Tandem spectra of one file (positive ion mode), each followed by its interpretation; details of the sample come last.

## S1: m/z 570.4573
{[79.107, 4] / [87.045, 4] C4H7O2+ / [89.060, 100] C4H9O2+ / [108.140, 4] / [130.086, 7] / [133.086, 94] C6H13O3+ / [177.112, 34] C8H17O4+ / [217.911, 8] / [217.923, 12] / [221.139, 5] C10H21O5+ / [248.099, 4] / [283.175, 10] / [303.336, 26] / [327.201, 4] / [371.228, 62] C16H35O9+ (loss of C13H29N) / [553.437, 6] / [562.321, 4] / [570.456, 6] C29H64NO9+ (precursor)}
Annotation: Likely formula C29H60O9 ([M+NH4]+, ion C29H64NO9+). Likely class: Organooxygen compounds. RT = 13.1 min.
Ranked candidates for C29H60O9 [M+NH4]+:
  26% CCCCCCCCCCCC(C)OCCOCCOCCOCCOCCOCCOCCOCCO
  14% CCCCCCCCCCCCCOCCOCCOCCOCCOCCOCCOCCOCCO
  4% CCCCCCCCCCC(CC)OCCOCCOCCOCCOCCOCCOCCOCCO (in silico)
  3% CCCCCCC(CCCCCC)OCCOCCOCCOCCOCCOCCOCCOCCO (in silico)
  53% something else

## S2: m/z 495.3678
{[55.055, 11] C4H7+ / [67.055, 12] C5H7+ / [69.071, 15] C5H9+ / [81.071, 17] C6H9+ / [83.086, 20] C6H11+ / [93.070, 10] C7H9+ / [95.086, 16] C7H11+ / [97.102, 47] C7H13+ / [107.086, 23] C8H11+ / [109.102, 8] C8H13+ / [121.101, 14] C9H13+ / [125.096, 69] C8H13O+ / [135.081, 15] C9H11O+ / [135.117, 11] C10H15+ / [153.091, 15] C9H13O2+ / [203.128, 44] C10H19O4+ / [237.221, 11] C16H29O+ / [495.368, 100] C29H51O6+ (precursor)}
Annotation: Best ion formula, uncertain: C29H51O6+. RT = 13.1 min

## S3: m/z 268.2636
{[57.071, 6] C4H9+ / [69.071, 9] C5H9+ (loss of C12H25NO) / [71.086, 5] C5H11+ (loss of C12H23NO) / [81.070, 5] C6H9+ (loss of C11H25NO) / [83.086, 11] C6H11+ (loss of C11H23NO) / [95.086, 7] C7H11+ (loss of C10H23NO) / [97.102, 12] C7H13+ (loss of C10H21NO) / [100.076, 5] C5H10NO+ (loss of C12H24) / [109.102, 5] C8H13+ (loss of C9H21NO) / [111.117, 6] C8H15+ (loss of C9H19NO) / [114.091, 6] C6H12NO+ (loss of C11H22) / [128.107, 5] C7H14NO+ (loss of C10H20) / [135.117, 7] C10H15+ (loss of C7H19NO) / [149.133, 6] / [163.148, 5] / [233.227, 15] C17H29+ (loss of H2O + NH3) / [251.237, 13] C17H31O+ (loss of NH3) / [268.264, 100] C17H34NO+ (precursor)}
Annotation: The ion is C17H34NO+. Possibly formed in the source. RT = 13.1 min

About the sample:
Listed for the study as a whole: Synechococcus, environmental samples
Mass spectrometer: Orbitrap QExactive HF
Preparation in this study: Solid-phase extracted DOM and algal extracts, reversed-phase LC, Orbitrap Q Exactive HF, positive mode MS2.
Sample: material: algal extract
Project: DOM Interlab-LCMS 2021 - lab15
Tags: DOM, Interlab Study
